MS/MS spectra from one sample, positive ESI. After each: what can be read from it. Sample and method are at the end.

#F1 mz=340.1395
strong (>30%): 178.087 [C10H12NO2+ (loss of C6H10O5)]
medium (5-30%): 164.034 [C8H6NO3+ (loss of C8H16O4)] 165.042 [C8H7NO3+•] 192.029 [C9H6NO4+ (loss of C7H16O3)]
weak (<5%): 95.013 [C5H3O2+] 99.999 141.187
Call: The ion is C16H22NO7+. Confidence 0.95. RT 69 s.

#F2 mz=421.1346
strong (>30%): 85.028 [C4H5O2+] 127.039 [C6H7O3+] 139.039 [C7H7O3+] 151.039 [C8H7O3+] 163.039 [C9H7O3+] 169.049 [C8H9O4+] 193.049 [C10H9O4+] 205.050 [C11H9O4+]
medium (5-30%): 69.033 [C4H5O+] 81.033 [C5H5O+] 83.049 [C5H7O+] 87.044 [C4H7O2+] 97.028 [C5H5O2+] 109.028 [C6H5O2+] 115.039 [C5H7O3+] 123.044 [C7H7O2+] 146.027 147.044 [C9H7O2+] 165.055 [C9H9O3+] 175.039 [C10H7O3+] 177.055 [C10H9O3+] 187.039 [C11H7O3+] 189.055 [C11H9O3+] 217.050 [C12H9O4+] 223.060 [C11H11O5+ (loss of C6H14O7)] 229.050 [C13H9O4+ (loss of C4H16O8)] 235.060 247.060
weak (<5%): 103.039 161.059 167.033 181.049 [C9H9O4+] 211.060 253.070 259.082 271.059
Call: The ion is C17H25O12+. Class: Organooxygen compounds. Confidence 0.99. RT 69 s.

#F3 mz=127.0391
strong (>30%): 53.038 [C4H5+ (loss of C2H2O3)] 55.934 67.935 81.033 [C5H5O+ (loss of CH2O2)] 127.039 [C6H7O3+ (precursor)]
medium (5-30%): 68.997 [C3HO2+ (loss of C3H6O)] 99.044 [C5H7O2+ (loss of CO)] 109.028 [C6H5O2+ (loss of H2O)]
weak (<5%): 53.002 53.939 55.018 [C3H3O+ (loss of C3H4O2)] 57.033 67.018 71.049 [C4H7O+ (loss of C2O2)] 85.945 98.984
Call: The ion is C6H7O3+. Confidence 0.99. May be an in-source fragment of F2. RT 70 s.

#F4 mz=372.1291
strong (>30%): 151.075 [C9H11O2+] 326.124 [C15H20NO7+ (loss of CH2O2)]
medium (5-30%): 113.023 [C5H5O3+] 135.044 [C8H7O2+] 137.060 [C8H9O2+] 168.102 [C9H14NO2+] 169.013 [C7H5O5+] 175.075 [C11H11O2+ (loss of C5H11NO7)] 192.102 [C11H14NO2+ (loss of C5H8O7)] 208.043 222.077 230.063 250.107 [C13H16NO4+ (loss of C3H6O5)] 308.112 [C15H18NO6+ (loss of CH2O2 + H2O)]
Call: The ion is C16H22NO9+. Confidence 0.99. RT 74 s.

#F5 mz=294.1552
strong (>30%): 114.091 [C6H12NO+ (loss of C6H12O6)] 132.102 [C6H14NO2+ (loss of C6H10O5)]
medium (5-30%): 60.044 [C2H6NO+] 72.081 [C4H10N+] 85.028 [C4H5O2+] 90.091 [C4H12NO+]
weak (<5%): 69.033 [C4H5O+] 72.044 [C3H6NO+] 73.065 [C4H9O+] 84.080 92.988 120.081 [C8H10N+ (loss of C4H14O7)]
Call: The ion is C12H24NO7+. Class: Organooxygen compounds. Confidence 1.00. RT 74 s.

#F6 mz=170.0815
strong (>30%): 55.934 56.049 [C3H6N+ (loss of C5H6O3)] 84.044 [C4H6NO+ (loss of C4H6O2)] 96.081 [C6H10N+ (loss of C2H2O3)]
medium (5-30%): 55.054 [C4H7+ (loss of C4H5NO3)] 58.065 [C3H8N+ (loss of C5H4O3)] 68.049 [C4H6N+ (loss of C4H6O3)] 69.070 [C5H9+ (loss of C3H3NO3)] 69.934 70.942 70.958 72.937 87.944 90.948 92.049 [C6H6N+ (loss of C2H6O3)] 93.057 [C6H7N+•] 96.961 105.955 118.963 124.076 [C7H10NO+ (loss of CH2O2)] 128.951 128.971
weak (<5%): 67.988 81.069 [C6H9+ (loss of C2H3NO3)] 85.028 88.968 96.052 100.952 105.948 106.015 113.963 114.969 123.967 132.139 132.979 146.995
Call: The ion is C8H12NO3+. Confidence 0.99. RT 79 s.
Possible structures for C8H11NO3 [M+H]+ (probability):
  prop-2-enyl (2S)-5-oxopyrrolidine-2-carboxylate, C=CCOC(=O)C1CCC(=O)N1 (10%)
  1-cyclopropyl-5-oxopyrrolidine-2-carboxylic acid, O=C(O)C1CCC(=O)N1C1CC1 (8%)
  none of these (82%)

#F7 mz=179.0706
strong (>30%): 91.054 [C7H7+ (loss of C3H4O3)] 119.049 [C8H7O+ (loss of C2H4O2)]
medium (5-30%): 55.018 [C3H3O+ (loss of C7H8O2)] 55.934 65.039 [C5H5+ (loss of C5H6O3)] 68.943 72.937 101.940 114.948 147.044 [C9H7O2+ (loss of CH4O)]
weak (<5%): 63.942 67.054 96.938 104.877 123.043 [C7H7O2+ (loss of C3H4O)] 128.951 166.092 174.812
Call: The ion is C10H11O3+. Confidence 1.00. RT 79 s.
Possible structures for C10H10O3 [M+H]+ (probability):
  Coniferyl aldehyde, COc1cc(C=CC=O)ccc1O (6%)
  CC=CC1=CC(=O)C(OC)=CC1=O (in silico) (5%)
  none of these (89%)

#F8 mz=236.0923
strong (>30%): 218.081 [C12H12NO3+ (loss of H2O)]
medium (5-30%): 162.055 [C9H8NO2+ (loss of C3H6O2)] 190.086 [C11H12NO2+ (loss of CH2O2)] 236.093 [C12H14NO4+ (precursor)]
weak (<5%): 82.080 90.947 172.076
Call: The ion is C12H14NO4+. Confidence 1.00. RT 81 s.

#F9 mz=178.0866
strong (>30%): 178.086 [C10H12NO2+ (precursor)]
medium (5-30%): 68.049 [C4H6N+ (loss of C6H6O2)] 109.065 [C7H9O+ (loss of C3H3NO)] 135.044 [C8H7O2+ (loss of C2H5N)] 137.060 [C8H9O2+ (loss of C2H3N)] 163.063 [C9H9NO2+•]
weak (<5%): 55.934 56.935 58.065 [C3H8N+ (loss of C7H4O2)] 69.033 [C4H5O+ (loss of C6H7NO)] 72.937 79.054 [C6H7+ (loss of C4H5NO2)] 81.070 [C6H9+ (loss of C4H3NO2)] 89.039 [C7H5+ (loss of C3H7NO2)] 90.948 91.054 [C7H7+ (loss of C3H5NO2)] 105.070 [C8H9+ (loss of C2H3NO2)] 115.054 [C9H7+ (loss of CH5NO2)] 117.034 [C8H5O+ (loss of C2H7NO)] 117.058 119.049 [C8H7O+ (loss of C2H5NO)] 122.096 123.044 123.080 [C8H11O+ (loss of C2HNO)] 132.081 [C9H10N+ (loss of CH2O2)] 133.065 [C9H9O+ (loss of CH3NO)] 143.049 [C10H7O+ (loss of H2O + NH3)] 150.092 [C9H12NO+ (loss of CO)] 151.075 [C9H11O2+ (loss of HCN)] 160.076 [C10H10NO+ (loss of H2O)] 161.060 [C10H9O2+ (loss of NH3)] 162.055 [C9H8NO2+ (loss of CH4)]
Call: The ion is C10H12NO2+. Confidence 1.00. RT 82 s.

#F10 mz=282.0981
strong (>30%): 151.075 [C9H11O2+ (loss of C4H5NO4)] 176.071 [C10H10NO2+ (loss of C3H6O4)] 222.076 [C11H12NO4+ (loss of C2H4O2)]
medium (5-30%): 69.033 [C4H5O+] 85.028 [C4H5O2+ (loss of C9H11NO4)] 91.054 [C7H7+ (loss of C6H9NO6)] 119.049 [C8H7O+ (loss of C5H9NO5)] 134.096 [C9H12N+ (loss of C4H4O6)] 194.082 [C10H12NO3+ (loss of C3H4O3)] 218.082 236.092 [C12H14NO4+ (loss of CH2O2)]
weak (<5%): 57.070 [C4H9+] 65.976 87.975 97.029 180.811 211.136
Call: Ion C13H16NO6+, likely [M+H]+ of C13H15NO6; structure open. Confidence 0.93. RT 82 s.

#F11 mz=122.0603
strong (>30%): 94.065 [C6H8N+ (loss of CO)] 122.060 [C7H8NO+ (precursor)]
medium (5-30%): 62.929 67.054 [C5H7+ (loss of C2HNO)] 68.013 [C3H2NO+ (loss of C4H6)] 78.997 79.054 [C6H7+ (loss of HNCO)] 93.057 95.049 [C6H7O+ (loss of HCN)] 97.007
weak (<5%): 53.039 [C4H5+ (loss of C3H3NO)] 55.018 57.033 79.042 80.049 [C5H6N+ (loss of C2H2O)] 92.057 96.044 [C5H6NO+ (loss of C2H2)] 96.052 105.034 107.036
Call: The ion is C7H8NO+. Confidence 1.00. RT 83 s.

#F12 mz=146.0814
strong (>30%): 82.065 [C5H8N+ (loss of CH2O2 + H2O)] 100.075 [C5H10NO+ (loss of CH2O2)]
medium (5-30%): 55.934 56.049 [C3H6N+ (loss of C3H6O3)] 59.930 72.937 74.060 [C3H8NO+ (loss of C3H4O2)] 77.940 100.956 118.086 [C5H12NO2+ (loss of CO)]
weak (<5%): 60.938 63.927 72.080 [C4H10N+ (loss of C2H2O3)] 73.028 113.964 118.065
Call: Ion C6H12NO3+, likely [M+H]+ of C6H11NO3; structure open. Class: Carboxylic acids and derivatives. Confidence 0.97. RT 84 s.
Possible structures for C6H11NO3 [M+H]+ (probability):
  CN1CC(O)CC1C(=O)O (36%)
  O=C(O)C1CCC(O)CN1 (7%)
  (4-hydroxy-1-methylpyrrolidin-2-yl) formate, CN1CC(O)CC1OC=O (4%)
  none of these (53%)

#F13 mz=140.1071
strong (>30%): 55.054 [C4H7+ (loss of C4H7NO)] 98.060 [C5H8NO+ (loss of C3H6)] 116.966 140.107 [C8H14NO+ (precursor)]
medium (5-30%): 56.013 [C2H2NO+ (loss of C6H12)] 57.935 70.065 [C4H8N+ (loss of C4H6O)] 80.945 98.956
weak (<5%): 53.039 55.018 69.033 70.942 98.984
Call: The ion is C8H14NO+. Confidence 0.97. RT 84 s.

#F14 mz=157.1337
strong (>30%): 98.060 [C5H8NO+ (loss of C3H9N)] 140.107 [C8H14NO+ (loss of NH3)]
medium (5-30%): 53.939 55.054 [C4H7+ (loss of C4H10N2O)] 72.081 [C4H10N+ (loss of C4H7NO)] 74.937
weak (<5%): 70.065 70.942 92.948
Call: Ion C8H17N2O+, likely [M+H]+ of C8H16N2O; structure open. Confidence 0.90. RT 84 s.
Possible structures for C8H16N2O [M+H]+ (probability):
  N-(4-aminobutyl)cyclopropanecarboxamide, NCCCCNC(=O)C1CC1 (in silico) (10%)
  N-(4-aminobutyl)but-2-enamide, CC=CC(=O)NCCCCN (in silico) (3%)
  1-(4-aminobutyl)pyrrolidin-2-one, NCCCCN1CCCC1=O (3%)
  none of these (84%)

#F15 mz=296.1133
strong (>30%): 151.076 [C9H11O2+ (loss of C5H7NO4)] 232.098 250.108 [C13H16NO4+ (loss of CH2O2)]
medium (5-30%): 91.054 [C7H7+] 119.049 [C8H7O+ (loss of C6H11NO5)] 187.076 [C12H11O2+ (loss of C2H7NO4)] 216.892 233.082 [C13H13O4+ (loss of CH5NO2)]
weak (<5%): 59.049 203.071 [C12H11O3+ (loss of C2H7NO3)] 217.074 248.070 255.792 288.020
Call: Ion C14H18NO6+, likely [M+H]+ of C14H17NO6; structure open. Confidence 0.98. RT 84 s.

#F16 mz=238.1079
strong (>30%): 151.076 [C9H11O2+ (loss of C3H5NO2)] 192.102 [C11H14NO2+ (loss of CH2O2)]
medium (5-30%): 91.054 [C7H7+ (loss of C5H9NO4)] 119.049 143.049 175.076 [C11H11O2+ (loss of CH5NO2)] 177.079 [C10H11NO2+•]
weak (<5%): 95.049 [C6H7O+ (loss of C6H9NO3)] 115.054 [C9H7+ (loss of C3H9NO4)] 117.070 [C9H9+ (loss of C3H7NO4)] 145.065 [C10H9O+ (loss of C2H7NO3)] 160.076 191.070 193.086
Call: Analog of 3-Methyl-L-phenylalanine (Cc1cccc(CC(N)C(=O)O)c1); mass difference +58.0055, +C2H2O2. Formula C12H15NO4, [M+H]+. The link is tentative. RT 86 s.

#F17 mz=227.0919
strong (>30%): 167.071 [C9H11O3+ (loss of C2H4O2)]
medium (5-30%): 55.018 [C3H3O+ (loss of C8H12O4)] 55.054 [C4H7+ (loss of C7H8O5)] 72.937 78.047 79.054 [C6H7+ (loss of C5H8O5)] 91.054 [C7H7+ (loss of C4H8O5)] 93.070 [C7H9+ (loss of C4H6O5)] 95.049 [C6H7O+ (loss of C5H8O4)] 103.054 [C8H7+ (loss of C3H8O5)] 107.049 [C7H7O+ (loss of C4H8O4)] 113.964 121.065 [C8H9O+ (loss of C3H6O4)] 123.044 [C7H7O2+ (loss of C4H8O3)] 124.052 131.049 [C9H7O+ (loss of C2H8O4)] 137.060 [C8H9O2+ (loss of C3H6O3)] 149.060 [C9H9O2+ (loss of C2H6O3)] 177.055 [C10H9O3+ (loss of CH6O2)] 220.018
weak (<5%): 77.038 [C6H5+ (loss of C5H10O5)]
Call: Ion C11H15O5+, likely [M+H]+ of C11H14O5; structure open. Confidence 0.97. RT 86 s.

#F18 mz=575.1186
strong (>30%): 395.076 [C21H15O8+ (loss of C9H8O4)]
medium (5-30%): 337.070 [C19H13O6+] 353.065 [C19H13O7+] 365.065 [C20H13O7+] 367.081 [C20H15O7+] 539.099 [C30H19O10+ (loss of 2 H2O)]
weak (<5%): 151.039 163.038 181.049 [C9H9O4+] 309.077 319.059 321.077 349.071 379.081 407.077 529.112 557.106
Call: Ion C30H23O12+, likely [M+H]+ of C30H22O12; structure open. Confidence 0.94. RT 89 s.

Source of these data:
Organism: Piper
MS platform: Orbitrap ID-X
Study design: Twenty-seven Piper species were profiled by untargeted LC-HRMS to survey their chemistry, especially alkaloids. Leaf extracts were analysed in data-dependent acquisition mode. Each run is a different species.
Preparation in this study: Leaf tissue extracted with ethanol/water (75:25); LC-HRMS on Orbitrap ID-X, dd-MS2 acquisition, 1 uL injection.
Extract: ethanol/water 75:25
Method: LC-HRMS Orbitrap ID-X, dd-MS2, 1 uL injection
Material: leaf
Dataset: Piper Plants LC-HRMS Screening
Tags: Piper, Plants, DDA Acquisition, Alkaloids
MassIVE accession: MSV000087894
